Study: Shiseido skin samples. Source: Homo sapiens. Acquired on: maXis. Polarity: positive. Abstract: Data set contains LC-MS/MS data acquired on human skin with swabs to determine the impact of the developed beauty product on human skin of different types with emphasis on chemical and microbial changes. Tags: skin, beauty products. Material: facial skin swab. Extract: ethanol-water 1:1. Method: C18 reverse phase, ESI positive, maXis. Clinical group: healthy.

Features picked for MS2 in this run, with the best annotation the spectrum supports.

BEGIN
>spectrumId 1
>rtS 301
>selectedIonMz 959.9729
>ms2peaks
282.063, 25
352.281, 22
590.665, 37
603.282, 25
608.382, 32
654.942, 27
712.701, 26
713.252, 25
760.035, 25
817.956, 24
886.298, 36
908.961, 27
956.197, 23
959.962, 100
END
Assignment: Unknown.

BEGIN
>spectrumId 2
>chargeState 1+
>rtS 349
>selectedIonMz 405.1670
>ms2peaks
81.071, 40 = C6H9+
214.194, 40
233.896, 37
240.984, 57
319.145, 34
349.141, 57
351.134, 48 = C21H20FN2S+ (loss of 3 H2O)
355.160, 35
367.142, 44
368.412, 35
369.160, 100
371.147, 36 = C20H23N2O3S+ (loss of CH3F)
385.159, 54 = C21H25N2O3S+ (loss of HF)
387.153, 90 = C21H24FN2O2S+ (loss of H2O)
END
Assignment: Ion C21H26FN2O3S+; neutral C21H25FN2O3S, RDBE 10; structure open.

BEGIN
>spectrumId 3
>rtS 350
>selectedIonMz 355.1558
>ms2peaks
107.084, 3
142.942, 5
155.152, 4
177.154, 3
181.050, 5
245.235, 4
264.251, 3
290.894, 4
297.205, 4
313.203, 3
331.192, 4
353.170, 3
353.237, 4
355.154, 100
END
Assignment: Unknown.

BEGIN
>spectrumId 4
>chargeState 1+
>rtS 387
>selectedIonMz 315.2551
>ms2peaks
91.053, 15 = C7H7+
109.100, 18 = C8H13+
121.103, 35 = C9H13+
127.113, 12 = C8H15O+
149.132, 25 = C11H17+
150.139, 12
163.149, 12 = C12H19+
205.192, 69
223.207, 85 = C15H27O+ (loss of C3H8O3)
224.207, 27
241.217, 38 = C15H29O2+ (loss of C3H6O2)
275.017, 10
297.246, 40 = C18H33O3+ (loss of H2O)
315.254, 100 = C18H35O4+ (precursor)
END
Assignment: C18H35O4+; most likely C18H34O4 as [M+H]+. No structure assigned. Likely class: Glycerolipids. Estimated probability 0.91.

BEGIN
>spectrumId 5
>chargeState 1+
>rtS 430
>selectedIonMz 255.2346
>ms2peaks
97.068, 23
99.119, 21
109.103, 19 = C8H13+
111.082, 24 = C7H11O+
115.075, 22 = C6H11O2+
129.093, 23 = C7H13O2+
135.116, 22 = C10H15+
139.110, 20 = C9H15O+
149.132, 19
171.139, 16 = C10H19O2+ (loss of C6H12)
181.167, 27
219.212, 100 = C16H27+ (loss of 2 H2O)
237.221, 84 = C16H29O+ (loss of H2O)
239.156, 17
END
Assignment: Composition C16H31O2+; not identified further. Estimated probability 0.96.

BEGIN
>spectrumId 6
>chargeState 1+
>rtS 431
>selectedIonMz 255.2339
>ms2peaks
97.102, 21 = C7H13+
115.075, 15 = C6H11O2+
125.097, 18 = C8H13O+
135.119, 18
139.112, 14 = C9H15O+
149.132, 20
153.128, 21 = C10H17O+
163.148, 19
167.143, 22 = C11H19O+ (loss of C5H12O)
181.163, 16
219.211, 58 = C16H27+ (loss of 2 H2O)
237.221, 100 = C16H29O+ (loss of H2O)
238.225, 20
255.234, 50 = C16H31O2+ (precursor)
END
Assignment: Composition C16H31O2+; not identified further. Estimated probability 1.00.

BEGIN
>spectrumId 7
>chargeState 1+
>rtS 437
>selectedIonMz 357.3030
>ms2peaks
95.085, 19 = C7H11+
97.103, 13
121.102, 12 = C9H13+
135.116, 14 = C10H15+
155.184, 10
165.165, 12 = C12H21+
199.172, 9 = C12H23O2+
247.242, 26 = C18H31+
265.253, 100 = C18H33O+ (loss of C3H8O3)
266.255, 10
339.288, 61 = C21H39O3+ (loss of H2O)
340.293, 19
355.265, 18
357.302, 46 = C21H41O4+ (precursor)
END
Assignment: C21H41O4+; most likely C21H40O4 as [M+H]+. No structure assigned. Likely class: Glycerolipids. Estimated probability 0.94.

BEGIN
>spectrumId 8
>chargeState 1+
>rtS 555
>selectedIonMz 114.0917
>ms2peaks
86.060, 14 = C4H8NO+ (loss of C2H4)
95.061, 13
114.092, 100 = C6H12NO+ (precursor)
END
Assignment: C6H12NO+; most likely C6H11NO as [M+H]+. No structure assigned. Estimated probability 0.94.
Structure candidates for C6H11NO [M+H]+, most likely first: 1-Ethyl-2-pyrrolidinone, CCN1CCCC1=O: 12% | other: 88%
